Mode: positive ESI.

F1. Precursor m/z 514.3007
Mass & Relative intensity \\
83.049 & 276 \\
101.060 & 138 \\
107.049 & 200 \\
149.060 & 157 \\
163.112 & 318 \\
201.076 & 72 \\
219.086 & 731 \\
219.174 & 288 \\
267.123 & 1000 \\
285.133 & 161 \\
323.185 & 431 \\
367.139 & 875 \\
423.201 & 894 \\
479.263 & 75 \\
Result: Ion C26H44NO9+, likely [M+NH4]+ of C26H40O9; structure open. Likely class: Benzene and substituted derivatives. (p = 0.97). RT 9.6 min.
Chance of each structure for C26H40O9 [M+NH4]+: 0.17 CC(C)(C)c1cc(CCC(=O)OCC(CO)(CO)COC(=O)CCC(=O)O)cc(C(C)(C)C)c1O (in silico) | 0.83 none of these
Fragment ions: m/z 83.049 C5H7O+ | m/z 101.060 C5H9O2+ | m/z 107.049 C7H7O+ | m/z 149.060 C9H9O2+ | m/z 163.112 C11H15O+ | m/z 201.076 C9H13O5+ | m/z 219.086 C9H15O6+ | m/z 219.174 C15H23O+ | m/z 267.123 C14H19O5+ | m/z 285.133 C14H21O6+ | m/z 323.185 C18H27O5+ | m/z 479.263 C26H39O8+ (H2O + NH3 lost)

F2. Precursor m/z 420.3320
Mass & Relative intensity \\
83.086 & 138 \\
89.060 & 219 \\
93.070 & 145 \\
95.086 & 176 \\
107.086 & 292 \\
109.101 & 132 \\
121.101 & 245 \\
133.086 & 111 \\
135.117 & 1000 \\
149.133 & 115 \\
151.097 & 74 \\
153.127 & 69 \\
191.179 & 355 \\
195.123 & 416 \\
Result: Ion C22H46NO6+, likely [M+NH4]+ of C22H42O6; structure open. (p = 0.91). RT 9.8 min.
Fragment ions: m/z 83.086 C6H11+ | m/z 93.070 C7H9+ | m/z 95.086 C7H11+ | m/z 107.086 C8H11+ | m/z 109.101 C8H13+ | m/z 121.101 C9H13+ | m/z 135.117 C10H15+ | m/z 149.133 C11H17+ | m/z 151.097 C6H15O4+ | m/z 153.127 C10H17O+ | m/z 191.179 C14H23+ | m/z 195.123 C8H19O5+

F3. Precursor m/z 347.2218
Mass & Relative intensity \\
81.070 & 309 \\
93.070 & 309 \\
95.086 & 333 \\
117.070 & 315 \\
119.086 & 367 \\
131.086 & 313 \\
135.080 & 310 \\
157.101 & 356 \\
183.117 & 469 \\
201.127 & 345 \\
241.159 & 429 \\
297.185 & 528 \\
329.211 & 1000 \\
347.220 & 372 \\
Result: Ion C21H31O4+, likely [M+H]+ of C21H30O4; structure open. (p = 0.71). RT 9.8 min.
Chance of each structure for C21H30O4 [M+H]+: 0.12 Corticosterone, CC12CCC(=O)C=C1CCC1C2C(O)CC2(C)C(C(=O)CO)CCC12 | 0.05 6,13,19-trihydroxyhenicosa-7,9,11,17-tetraen-15-yn-2-one, CCC(O)C=CC#CCC(O)C=CC=CC=CC(O)CCCC(C)=O | 0.83 none of these
Fragment ions: m/z 81.070 C6H9+ | m/z 93.070 C7H9+ | m/z 95.086 C7H11+ | m/z 117.070 C9H9+ | m/z 119.086 C9H11+ | m/z 131.086 C10H11+ | m/z 135.080 C9H11O+ | m/z 157.101 C12H13+ | m/z 183.117 C14H15+ | m/z 201.127 C14H17O+ | m/z 241.159 C17H21O+ | m/z 297.185 C20H25O2+ (CH6O2 lost) | m/z 329.211 C21H29O3+ (H2O lost) | m/z 347.220 C21H31O4+ (precursor)

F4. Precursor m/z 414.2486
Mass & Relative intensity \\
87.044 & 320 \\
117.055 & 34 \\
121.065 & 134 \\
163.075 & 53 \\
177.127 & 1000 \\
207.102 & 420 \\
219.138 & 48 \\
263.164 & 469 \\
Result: Composition C21H36NO7+; not identified further. Likely class: Benzene and substituted derivatives. (p = 0.95). RT 9.8 min.
Fragment ions: m/z 87.044 C4H7O2+ | m/z 121.065 C8H9O+ | m/z 163.075 C10H11O2+ | m/z 177.127 C12H17O+ | m/z 207.102 C12H15O3+ | m/z 219.138 C14H19O2+ | m/z 263.164 C16H23O3+

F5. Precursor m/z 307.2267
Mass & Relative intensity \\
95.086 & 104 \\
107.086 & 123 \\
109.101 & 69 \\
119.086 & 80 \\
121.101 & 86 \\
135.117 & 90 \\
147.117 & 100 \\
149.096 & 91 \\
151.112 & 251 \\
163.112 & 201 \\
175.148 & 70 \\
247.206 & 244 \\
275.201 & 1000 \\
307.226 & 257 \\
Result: Ion C19H31O3+, likely [M+H]+ of C19H30O3; structure open. (p = 0.91). RT 9.9 min.
Fragment ions: m/z 95.086 C7H11+ | m/z 107.086 C8H11+ | m/z 109.101 C8H13+ | m/z 119.086 C9H11+ | m/z 121.101 C9H13+ | m/z 135.117 C10H15+ | m/z 147.117 C11H15+ | m/z 149.096 C10H13O+ | m/z 151.112 C10H15O+ | m/z 163.112 C11H15O+ | m/z 175.148 C13H19+ | m/z 247.206 C17H27O+ (C2H4O2 lost) | m/z 275.201 C18H27O2+ (CH4O lost) | m/z 307.226 C19H31O3+ (precursor)

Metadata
Source given for the study: environmental samples
Acquired on: Q Exactive
Preparation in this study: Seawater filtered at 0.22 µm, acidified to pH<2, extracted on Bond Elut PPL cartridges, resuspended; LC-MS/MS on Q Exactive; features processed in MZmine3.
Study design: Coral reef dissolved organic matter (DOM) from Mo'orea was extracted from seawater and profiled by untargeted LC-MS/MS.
Setting: coral reef, Mo'orea
Method: Q Exactive LC-MS/MS, PPL extract
Material: seawater DOM (PPL extract)
Project: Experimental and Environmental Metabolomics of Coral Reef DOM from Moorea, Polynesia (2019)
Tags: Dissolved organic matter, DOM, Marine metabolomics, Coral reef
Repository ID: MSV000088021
